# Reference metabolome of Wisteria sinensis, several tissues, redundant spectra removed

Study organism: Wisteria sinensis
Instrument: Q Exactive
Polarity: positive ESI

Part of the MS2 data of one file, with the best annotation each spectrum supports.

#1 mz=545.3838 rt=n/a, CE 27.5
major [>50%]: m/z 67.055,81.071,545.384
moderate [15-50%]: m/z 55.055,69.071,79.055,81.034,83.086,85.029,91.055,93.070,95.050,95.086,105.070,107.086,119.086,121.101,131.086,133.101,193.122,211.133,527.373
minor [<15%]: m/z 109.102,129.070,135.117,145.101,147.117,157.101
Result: Composition C33H53O6+; not identified further. (p = 0.94).
Peak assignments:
545.384 = C33H53O6+ (precursor)
527.373 = C33H51O5+ (H2O lost)
211.133 = C12H19O3+
193.122 = C12H17O2+
157.101 = C12H13+
147.117 = C11H15+
145.101 = C11H13+
135.117 = C10H15+
133.101 = C10H13+
131.086 = C10H11+
129.070 = C10H9+
121.101 = C9H13+
119.086 = C9H11+
109.102 = C8H13+
107.086 = C8H11+
105.070 = C8H9+
95.086 = C7H11+
95.050 = C6H7O+
93.070 = C7H9+
91.055 = C7H7+
85.029 = C4H5O2+
83.086 = C6H11+
81.071 = C6H9+
81.034 = C5H5O+
79.055 = C6H7+
69.071 = C5H9+
67.055 = C5H7+
55.055 = C4H7+

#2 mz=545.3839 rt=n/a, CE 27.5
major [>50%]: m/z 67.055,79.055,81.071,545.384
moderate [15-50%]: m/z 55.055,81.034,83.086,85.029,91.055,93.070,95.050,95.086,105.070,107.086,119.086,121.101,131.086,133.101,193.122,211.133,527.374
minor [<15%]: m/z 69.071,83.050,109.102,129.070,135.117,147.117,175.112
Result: Composition C33H53O6+; not identified further. (p = 0.94).
Peak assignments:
545.384 = C33H53O6+ (precursor)
527.374 = C33H51O5+ (H2O lost)
211.133 = C12H19O3+
193.122 = C12H17O2+
175.112 = C12H15O+
147.117 = C11H15+
135.117 = C10H15+
133.101 = C10H13+
131.086 = C10H11+
129.070 = C10H9+
121.101 = C9H13+
119.086 = C9H11+
109.102 = C8H13+
107.086 = C8H11+
105.070 = C8H9+
95.086 = C7H11+
95.050 = C6H7O+
93.070 = C7H9+
91.055 = C7H7+
85.029 = C4H5O2+
83.086 = C6H11+
83.050 = C5H7O+
81.071 = C6H9+
81.034 = C5H5O+
79.055 = C6H7+
69.071 = C5H9+
67.055 = C5H7+
55.055 = C4H7+

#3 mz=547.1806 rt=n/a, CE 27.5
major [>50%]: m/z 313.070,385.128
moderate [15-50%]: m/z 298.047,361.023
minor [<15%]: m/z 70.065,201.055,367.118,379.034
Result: Composition C27H31O12+; not identified further. (p = 0.98).
Peak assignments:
385.128 = C21H21O7+ (C6H10O5 lost)
367.118 = C21H19O6+ (C6H12O6 lost)
313.070 = C17H13O6+
298.047 = C16H10O6+•
201.055 = C12H9O3+

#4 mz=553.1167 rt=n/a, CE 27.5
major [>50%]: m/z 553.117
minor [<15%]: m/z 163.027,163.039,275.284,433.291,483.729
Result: Unassigned.

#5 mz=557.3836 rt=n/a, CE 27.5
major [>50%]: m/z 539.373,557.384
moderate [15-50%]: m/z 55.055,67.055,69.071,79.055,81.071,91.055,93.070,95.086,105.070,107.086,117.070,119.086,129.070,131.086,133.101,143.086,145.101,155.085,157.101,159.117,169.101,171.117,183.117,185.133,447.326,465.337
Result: Composition C34H53O6+; not identified further. (p = 1.00).
Peak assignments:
557.384 = C34H53O6+ (precursor)
539.373 = C34H51O5+ (H2O lost)
465.337 = C31H45O3+ (C3H8O3 lost)
447.326 = C31H43O2+ (C3H10O4 lost)
185.133 = C14H17+
183.117 = C14H15+
171.117 = C13H15+
169.101 = C13H13+
159.117 = C12H15+
157.101 = C12H13+
155.085 = C12H11+
145.101 = C11H13+
143.086 = C11H11+
133.101 = C10H13+
131.086 = C10H11+
129.070 = C10H9+
119.086 = C9H11+
117.070 = C9H9+
107.086 = C8H11+
105.070 = C8H9+
95.086 = C7H11+
93.070 = C7H9+
91.055 = C7H7+
81.071 = C6H9+
79.055 = C6H7+
69.071 = C5H9+
67.055 = C5H7+
55.055 = C4H7+

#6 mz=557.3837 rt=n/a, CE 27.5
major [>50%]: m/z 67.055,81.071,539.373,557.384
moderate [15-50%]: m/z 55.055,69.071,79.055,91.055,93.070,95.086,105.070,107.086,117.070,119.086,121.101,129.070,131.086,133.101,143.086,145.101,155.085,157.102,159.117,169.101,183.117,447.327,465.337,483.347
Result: Composition C34H53O6+; not identified further. (p = 1.00).
Peak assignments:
557.384 = C34H53O6+ (precursor)
539.373 = C34H51O5+ (H2O lost)
483.347 = C31H47O4+ (C3H6O2 lost)
465.337 = C31H45O3+ (C3H8O3 lost)
447.327 = C31H43O2+ (C3H10O4 lost)
183.117 = C14H15+
169.101 = C13H13+
159.117 = C12H15+
157.102 = C12H13+
155.085 = C12H11+
145.101 = C11H13+
143.086 = C11H11+
133.101 = C10H13+
131.086 = C10H11+
129.070 = C10H9+
121.101 = C9H13+
119.086 = C9H11+
117.070 = C9H9+
107.086 = C8H11+
105.070 = C8H9+
95.086 = C7H11+
93.070 = C7H9+
91.055 = C7H7+
81.071 = C6H9+
79.055 = C6H7+
69.071 = C5H9+
67.055 = C5H7+
55.055 = C4H7+

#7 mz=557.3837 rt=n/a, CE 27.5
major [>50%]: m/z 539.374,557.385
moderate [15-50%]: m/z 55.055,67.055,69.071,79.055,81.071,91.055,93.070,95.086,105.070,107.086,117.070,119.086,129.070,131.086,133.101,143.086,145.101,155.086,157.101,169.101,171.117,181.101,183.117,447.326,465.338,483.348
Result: Composition C34H53O6+; not identified further. (p = 1.00).
Peak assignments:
557.385 = C34H53O6+ (precursor)
539.374 = C34H51O5+ (H2O lost)
483.348 = C31H47O4+ (C3H6O2 lost)
465.338 = C31H45O3+ (C3H8O3 lost)
447.326 = C31H43O2+ (C3H10O4 lost)
183.117 = C14H15+
181.101 = C14H13+
171.117 = C13H15+
169.101 = C13H13+
157.101 = C12H13+
155.086 = C12H11+
145.101 = C11H13+
143.086 = C11H11+
133.101 = C10H13+
131.086 = C10H11+
129.070 = C10H9+
119.086 = C9H11+
117.070 = C9H9+
107.086 = C8H11+
105.070 = C8H9+
95.086 = C7H11+
93.070 = C7H9+
91.055 = C7H7+
81.071 = C6H9+
79.055 = C6H7+
69.071 = C5H9+
67.055 = C5H7+
55.055 = C4H7+

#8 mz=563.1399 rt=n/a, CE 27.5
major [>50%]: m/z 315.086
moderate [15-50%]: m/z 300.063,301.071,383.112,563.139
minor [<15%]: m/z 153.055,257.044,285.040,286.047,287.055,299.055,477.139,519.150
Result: Likely formula C26H26O14 ([M+H]+, ion C26H27O14+). (p = 0.70).
Peak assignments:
563.139 = C26H27O14+ (precursor)
519.150 = C25H27O12+ (CO2 lost)
477.139 = C23H25O11+ (C3H2O3 lost)
383.112 = C21H19O7+ (C5H8O7 lost)
315.086 = C17H15O6+
301.071 = C16H13O6+
300.063 = C16H12O6+•
299.055 = C16H11O6+
287.055 = C15H11O6+
285.040 = C15H9O6+
257.044 = C14H9O5+
153.055 = C8H9O3+

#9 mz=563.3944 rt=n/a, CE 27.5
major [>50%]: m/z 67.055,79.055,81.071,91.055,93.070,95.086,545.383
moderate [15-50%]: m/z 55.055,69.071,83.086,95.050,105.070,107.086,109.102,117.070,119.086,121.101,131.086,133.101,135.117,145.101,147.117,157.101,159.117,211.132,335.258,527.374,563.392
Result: Composition C33H55O7+; not identified further. (p = 0.96).
Peak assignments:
563.392 = C33H55O7+ (precursor)
545.383 = C33H53O6+ (H2O lost)
527.374 = C33H51O5+ (2 H2O lost)
335.258 = C21H35O3+
211.132 = C12H19O3+
159.117 = C12H15+
157.101 = C12H13+
147.117 = C11H15+
145.101 = C11H13+
135.117 = C10H15+
133.101 = C10H13+
131.086 = C10H11+
121.101 = C9H13+
119.086 = C9H11+
117.070 = C9H9+
109.102 = C8H13+
107.086 = C8H11+
105.070 = C8H9+
95.086 = C7H11+
95.050 = C6H7O+
93.070 = C7H9+
91.055 = C7H7+
83.086 = C6H11+
81.071 = C6H9+
79.055 = C6H7+
69.071 = C5H9+
67.055 = C5H7+
55.055 = C4H7+

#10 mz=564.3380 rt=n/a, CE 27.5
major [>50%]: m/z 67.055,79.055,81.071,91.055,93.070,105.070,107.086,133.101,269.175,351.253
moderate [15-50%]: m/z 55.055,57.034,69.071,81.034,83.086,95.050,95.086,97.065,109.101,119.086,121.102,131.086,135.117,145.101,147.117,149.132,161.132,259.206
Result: Likely formula C27H46O11 ([M+NH4]+, ion C27H50NO11+). (p = 0.91).
Peak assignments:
351.253 = C21H35O4+
269.175 = C15H25O4+
259.206 = C18H27O+
161.132 = C12H17+
149.132 = C11H17+
147.117 = C11H15+
145.101 = C11H13+
135.117 = C10H15+
133.101 = C10H13+
131.086 = C10H11+
121.102 = C9H13+
119.086 = C9H11+
109.101 = C8H13+
107.086 = C8H11+
105.070 = C8H9+
97.065 = C6H9O+
95.086 = C7H11+
95.050 = C6H7O+
93.070 = C7H9+
91.055 = C7H7+
83.086 = C6H11+
81.071 = C6H9+
81.034 = C5H5O+
79.055 = C6H7+
69.071 = C5H9+
67.055 = C5H7+
57.034 = C3H5O+
55.055 = C4H7+

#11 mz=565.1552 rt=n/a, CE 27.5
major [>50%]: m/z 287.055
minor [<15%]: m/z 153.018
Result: Composition C26H29O14+; not identified further. Likely class: Flavonoids. (p = 1.00).
Peak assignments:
287.055 = C15H11O6+
153.018 = C7H5O4+

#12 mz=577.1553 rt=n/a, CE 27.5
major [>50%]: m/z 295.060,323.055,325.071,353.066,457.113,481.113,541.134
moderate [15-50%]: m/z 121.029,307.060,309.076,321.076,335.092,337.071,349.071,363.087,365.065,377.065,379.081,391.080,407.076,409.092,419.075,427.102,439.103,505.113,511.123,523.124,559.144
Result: Composition C27H29O14+; not identified further. (p = 1.00).
Peak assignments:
559.144 = C27H27O13+ (H2O lost)
541.134 = C27H25O12+ (2 H2O lost)
523.124 = C27H23O11+ (3 H2O lost)
511.123 = C26H23O11+ (CH6O3 lost)
505.113 = C27H21O10+ (H8O4 lost)
481.113 = C25H21O10+ (C2H8O4 lost)
457.113 = C23H21O10+ (C4H8O4 lost)
439.103 = C23H19O9+ (C4H10O5 lost)
427.102 = C22H19O9+ (C5H10O5 lost)
409.092 = C22H17O8+ (C5H12O6 lost)
379.081 = C21H15O7+ (C6H14O7 lost)
365.065 = C20H13O7+
363.087 = C21H15O6+
353.066 = C19H13O7+
349.071 = C20H13O6+
337.071 = C19H13O6+
335.092 = C20H15O5+
325.071 = C18H13O6+
323.055 = C18H11O6+
321.076 = C19H13O5+
309.076 = C18H13O5+
307.060 = C18H11O5+
295.060 = C17H11O5+
121.029 = C7H5O2+

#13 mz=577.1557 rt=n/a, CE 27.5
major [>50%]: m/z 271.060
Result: Composition C27H29O14+; not identified further. Likely class: Flavonoids. (p = 1.00).
Peak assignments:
271.060 = C15H11O5+

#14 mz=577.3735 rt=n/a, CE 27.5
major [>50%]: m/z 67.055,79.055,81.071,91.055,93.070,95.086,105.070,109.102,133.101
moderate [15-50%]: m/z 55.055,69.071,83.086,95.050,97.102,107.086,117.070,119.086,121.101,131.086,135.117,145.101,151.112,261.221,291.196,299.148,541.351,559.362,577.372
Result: Composition C33H53O8+; not identified further. (p = 0.93).
Peak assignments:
577.372 = C33H53O8+ (precursor)
559.362 = C33H51O7+ (H2O lost)
541.351 = C33H49O6+ (2 H2O lost)
299.148 = C15H23O6+
291.196 = C18H27O3+
261.221 = C18H29O+
151.112 = C10H15O+
145.101 = C11H13+
135.117 = C10H15+
133.101 = C10H13+
131.086 = C10H11+
121.101 = C9H13+
119.086 = C9H11+
117.070 = C9H9+
109.102 = C8H13+
107.086 = C8H11+
105.070 = C8H9+
97.102 = C7H13+
95.086 = C7H11+
95.050 = C6H7O+
93.070 = C7H9+
91.055 = C7H7+
83.086 = C6H11+
81.071 = C6H9+
79.055 = C6H7+
69.071 = C5H9+
67.055 = C5H7+
55.055 = C4H7+

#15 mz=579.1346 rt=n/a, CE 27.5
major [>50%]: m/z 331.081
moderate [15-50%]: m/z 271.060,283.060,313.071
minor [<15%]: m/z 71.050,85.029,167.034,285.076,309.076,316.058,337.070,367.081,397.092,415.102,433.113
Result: Likely formula C26H26O15 ([M+H]+, ion C26H27O15+). (p = 0.95).
Ranked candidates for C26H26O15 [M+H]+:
0.12 Cicerin 7-(6-malonylglucoside), COc1cc2c(cc1C1COc3cc(OC4OC(COC(=O)CC(=O)O)C(O)C(O)C4O)cc(O)c3C1=O)OCO2
0.05 COc1cc(-c2oc3cc(=O)cc(O)c-3cc2OC2OC(COC(=O)CC(=O)O)C(O)C(O)C2O)cc(OC)c1O (in silico)
0.03 tricin 7-(6-malonylglucoside), COc1cc(-c2cc(=O)c3c(O)cc(OC4OC(COC(=O)CC(=O)O)C(O)C(O)C4O)cc3o2)cc(OC)c1O
0.03 COc1cc(-c2coc3cc(OC4OC(COC(=O)CC(=O)O)C(O)C(O)C4O)cc(O)c3c2=O)cc(OC)c1O (in silico)
0.77 other
Peak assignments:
433.113 = C21H21O10+ (C5H6O5 lost)
415.102 = C21H19O9+ (C5H8O6 lost)
397.092 = C21H17O8+ (C5H10O7 lost)
367.081 = C20H15O7+
337.070 = C19H13O6+
331.081 = C17H15O7+
313.071 = C17H13O6+
309.076 = C18H13O5+
285.076 = C16H13O5+
283.060 = C16H11O5+
271.060 = C15H11O5+
167.034 = C8H7O4+
85.029 = C4H5O2+
71.050 = C4H7O+

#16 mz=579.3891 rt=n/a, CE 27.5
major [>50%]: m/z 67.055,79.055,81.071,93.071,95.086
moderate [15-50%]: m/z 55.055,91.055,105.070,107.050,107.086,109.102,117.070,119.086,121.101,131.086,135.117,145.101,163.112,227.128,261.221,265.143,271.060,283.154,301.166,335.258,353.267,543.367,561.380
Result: Composition C33H55O8+; not identified further. (p = 0.97).
Peak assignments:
561.380 = C33H53O7+ (H2O lost)
543.367 = C33H51O6+ (2 H2O lost)
335.258 = C21H35O3+
301.166 = C15H25O6+
283.154 = C15H23O5+
271.060 = C15H11O5+
265.143 = C15H21O4+
261.221 = C18H29O+
227.128 = C12H19O4+
163.112 = C11H15O+
145.101 = C11H13+
135.117 = C10H15+
131.086 = C10H11+
121.101 = C9H13+
119.086 = C9H11+
117.070 = C9H9+
109.102 = C8H13+
107.086 = C8H11+
107.050 = C7H7O+
105.070 = C8H9+
95.086 = C7H11+
93.071 = C7H9+
91.055 = C7H7+
81.071 = C6H9+
79.055 = C6H7+
67.055 = C5H7+
55.055 = C4H7+

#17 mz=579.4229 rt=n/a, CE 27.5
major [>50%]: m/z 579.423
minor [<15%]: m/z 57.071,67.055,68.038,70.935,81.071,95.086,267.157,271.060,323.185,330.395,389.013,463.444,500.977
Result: Unassigned.

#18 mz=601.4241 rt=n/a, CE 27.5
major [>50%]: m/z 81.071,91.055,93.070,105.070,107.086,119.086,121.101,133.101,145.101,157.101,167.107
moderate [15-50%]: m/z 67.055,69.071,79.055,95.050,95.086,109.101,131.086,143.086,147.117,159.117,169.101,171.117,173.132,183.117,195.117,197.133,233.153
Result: Composition C40H57O4+; not identified further. Likely class: Prenol lipids. (p = 0.99).
Peak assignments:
233.153 = C15H21O2+
197.133 = C15H17+
195.117 = C15H15+
183.117 = C14H15+
173.132 = C13H17+
171.117 = C13H15+
169.101 = C13H13+
167.107 = C10H15O2+
159.117 = C12H15+
157.101 = C12H13+
147.117 = C11H15+
145.101 = C11H13+
143.086 = C11H11+
133.101 = C10H13+
131.086 = C10H11+
121.101 = C9H13+
119.086 = C9H11+
109.101 = C8H13+
107.086 = C8H11+
105.070 = C8H9+
95.086 = C7H11+
95.050 = C6H7O+
93.070 = C7H9+
91.055 = C7H7+
81.071 = C6H9+
79.055 = C6H7+
69.071 = C5H9+
67.055 = C5H7+

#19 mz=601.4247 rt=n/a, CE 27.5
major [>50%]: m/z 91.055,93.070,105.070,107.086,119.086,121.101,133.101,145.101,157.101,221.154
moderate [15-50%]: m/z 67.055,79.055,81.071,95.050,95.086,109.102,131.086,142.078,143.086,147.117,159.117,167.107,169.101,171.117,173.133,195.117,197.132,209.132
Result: Composition C40H57O4+; not identified further. Likely class: Prenol lipids. (p = 1.00).
Peak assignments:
221.154 = C14H21O2+
209.132 = C16H17+
197.132 = C15H17+
195.117 = C15H15+
173.133 = C13H17+
171.117 = C13H15+
169.101 = C13H13+
167.107 = C10H15O2+
159.117 = C12H15+
157.101 = C12H13+
147.117 = C11H15+
145.101 = C11H13+
143.086 = C11H11+
142.078 = C11H10+•
133.101 = C10H13+
131.086 = C10H11+
121.101 = C9H13+
119.086 = C9H11+
109.102 = C8H13+
107.086 = C8H11+
105.070 = C8H9+
95.086 = C7H11+
95.050 = C6H7O+
93.070 = C7H9+
91.055 = C7H7+
81.071 = C6H9+
79.055 = C6H7+
67.055 = C5H7+

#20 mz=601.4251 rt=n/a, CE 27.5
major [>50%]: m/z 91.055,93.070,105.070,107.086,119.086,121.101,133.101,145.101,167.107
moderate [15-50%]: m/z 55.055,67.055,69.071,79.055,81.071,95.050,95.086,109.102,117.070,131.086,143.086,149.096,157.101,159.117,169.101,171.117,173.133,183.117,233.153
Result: Composition C40H57O4+; not identified further. Likely class: Prenol lipids. (p = 0.99).
Peak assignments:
233.153 = C15H21O2+
183.117 = C14H15+
173.133 = C13H17+
171.117 = C13H15+
169.101 = C13H13+
167.107 = C10H15O2+
159.117 = C12H15+
157.101 = C12H13+
149.096 = C10H13O+
145.101 = C11H13+
143.086 = C11H11+
133.101 = C10H13+
131.086 = C10H11+
121.101 = C9H13+
119.086 = C9H11+
117.070 = C9H9+
109.102 = C8H13+
107.086 = C8H11+
105.070 = C8H9+
95.086 = C7H11+
95.050 = C6H7O+
93.070 = C7H9+
91.055 = C7H7+
81.071 = C6H9+
79.055 = C6H7+
69.071 = C5H9+
67.055 = C5H7+
55.055 = C4H7+

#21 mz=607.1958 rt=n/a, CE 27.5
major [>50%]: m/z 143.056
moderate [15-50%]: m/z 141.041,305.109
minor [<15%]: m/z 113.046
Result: Not annotated.

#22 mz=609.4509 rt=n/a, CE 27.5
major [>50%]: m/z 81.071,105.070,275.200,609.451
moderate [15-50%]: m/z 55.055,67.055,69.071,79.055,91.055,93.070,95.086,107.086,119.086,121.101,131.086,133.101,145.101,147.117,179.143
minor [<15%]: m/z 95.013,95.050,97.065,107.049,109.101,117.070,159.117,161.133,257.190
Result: Composition C39H61O5+; not identified further. (p = 0.93).
Peak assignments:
609.451 = C39H61O5+ (precursor)
275.200 = C18H27O2+
257.190 = C18H25O+
179.143 = C12H19O+
161.133 = C12H17+
159.117 = C12H15+
147.117 = C11H15+
145.101 = C11H13+
133.101 = C10H13+
131.086 = C10H11+
121.101 = C9H13+
119.086 = C9H11+
117.070 = C9H9+
109.101 = C8H13+
107.086 = C8H11+
107.049 = C7H7O+
105.070 = C8H9+
97.065 = C6H9O+
95.086 = C7H11+
95.050 = C6H7O+
95.013 = C5H3O2+
93.070 = C7H9+
91.055 = C7H7+
81.071 = C6H9+
79.055 = C6H7+
69.071 = C5H9+
67.055 = C5H7+
55.055 = C4H7+
